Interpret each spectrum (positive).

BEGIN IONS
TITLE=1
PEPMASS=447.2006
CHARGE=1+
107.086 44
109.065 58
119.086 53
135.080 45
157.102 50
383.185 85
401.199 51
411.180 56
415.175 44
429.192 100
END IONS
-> The ion is C24H31O8+. (p = 0.96). Observed at 6.7 min.
Fragment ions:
  107.086 C8H11+
  109.065 C7H9O+
  119.086 C9H11+
  135.080 C9H11O+
  157.102 C12H13+
  383.185 C23H27O5+ (CH2O2 + H2O lost)
  411.180 C24H27O6+ (2 H2O lost)
  415.175 C23H27O7+ (CH4O lost)
  429.192 C24H29O7+ (H2O lost)

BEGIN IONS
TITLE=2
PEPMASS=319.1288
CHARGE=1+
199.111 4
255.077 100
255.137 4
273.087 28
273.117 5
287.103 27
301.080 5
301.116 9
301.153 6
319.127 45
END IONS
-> Best ion formula, uncertain: C16H19N2O5+. (p = 0.72). Observed at 3.5 min.
Fragment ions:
  255.077 C14H11N2O3+ (C2H8O2 lost)
  273.087 C14H13N2O4+ (C2H6O lost)
  287.103 C15H15N2O4+ (CH4O lost)
  319.127 C16H19N2O5+ (precursor)

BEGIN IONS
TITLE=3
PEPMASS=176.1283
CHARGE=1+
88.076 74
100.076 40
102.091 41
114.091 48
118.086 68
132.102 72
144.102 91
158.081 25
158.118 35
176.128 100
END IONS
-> C8H18NO3+; most likely C8H17NO3 as [M+H]+. No structure assigned. (p = 0.85). Observed at 0.7 min.
Fragment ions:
  88.076 C4H10NO+ (C4H8O2 lost)
  100.076 C5H10NO+ (C3H8O2 lost)
  102.091 C5H12NO+ (C3H6O2 lost)
  114.091 C6H12NO+ (C2H6O2 lost)
  118.086 C5H12NO2+ (C3H6O lost)
  132.102 C6H14NO2+ (C2H4O lost)
  144.102 C7H14NO2+ (CH4O lost)
  158.118 C8H16NO2+ (H2O lost)
  176.128 C8H18NO3+ (precursor)

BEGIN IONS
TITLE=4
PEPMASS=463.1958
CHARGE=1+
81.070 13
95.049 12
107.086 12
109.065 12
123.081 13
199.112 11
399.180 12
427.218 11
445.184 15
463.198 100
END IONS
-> Best ion formula, uncertain: C24H31O9+. (p = 0.62). Observed at 7.0 min.
Fragment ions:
  81.070 C6H9+
  95.049 C6H7O+
  107.086 C8H11+
  109.065 C7H9O+
  123.081 C8H11O+
  199.112 C14H15O+
  399.180 C23H27O6+ (CH2O2 + H2O lost)
  445.184 C24H29O8+ (H2O lost)
  463.198 C24H31O9+ (precursor)

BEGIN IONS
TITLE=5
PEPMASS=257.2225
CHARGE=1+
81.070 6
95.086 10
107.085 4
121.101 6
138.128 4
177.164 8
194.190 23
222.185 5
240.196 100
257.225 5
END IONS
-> C14H29N2O2+; most likely C14H28N2O2 as [M+H]+. No structure assigned. Class: Fatty Acyls. (p = 0.79). Observed at 7.0 min.
Structure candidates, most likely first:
  tetradecanediamide, NC(=O)CCCCCCCCCCCCC(N)=O as [M+H]+: 0.44
  13-cyanotridecanoic acid, N#CCCCCCCCCCCCCC(=O)O as [M+NH4]+: 0.07
  something else: 0.49
Fragment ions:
  81.070 C6H9+ (C8H20N2O2 lost)
  95.086 C7H11+ (C7H18N2O2 lost)
  107.085 C8H11+ (C6H18N2O2 lost)
  121.101 C9H13+ (C5H16N2O2 lost)
  138.128 C9H16N+ (C5H13NO2 lost)
  177.164 C13H21+ (CH8N2O2 lost)
  194.190 C13H24N+ (CH5NO2 lost)
  222.185 C14H24NO+ (H2O + NH3 lost)
  240.196 C14H26NO2+ (NH3 lost)
  257.225 C14H29N2O2+ (precursor)

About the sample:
Source given for the study: environmental samples
Acquired on: Q Exactive
Preparation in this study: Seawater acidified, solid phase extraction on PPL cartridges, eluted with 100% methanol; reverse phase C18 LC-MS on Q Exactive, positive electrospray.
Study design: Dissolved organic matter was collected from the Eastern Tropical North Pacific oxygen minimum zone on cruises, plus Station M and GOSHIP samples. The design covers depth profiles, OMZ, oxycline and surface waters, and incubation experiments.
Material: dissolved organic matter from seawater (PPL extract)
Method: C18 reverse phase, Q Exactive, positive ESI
Extract: solid phase extraction (PPL), methanol
Title: Lab ETNP 2017 and 2018
Tags: DOM, marine metabolomes
Repository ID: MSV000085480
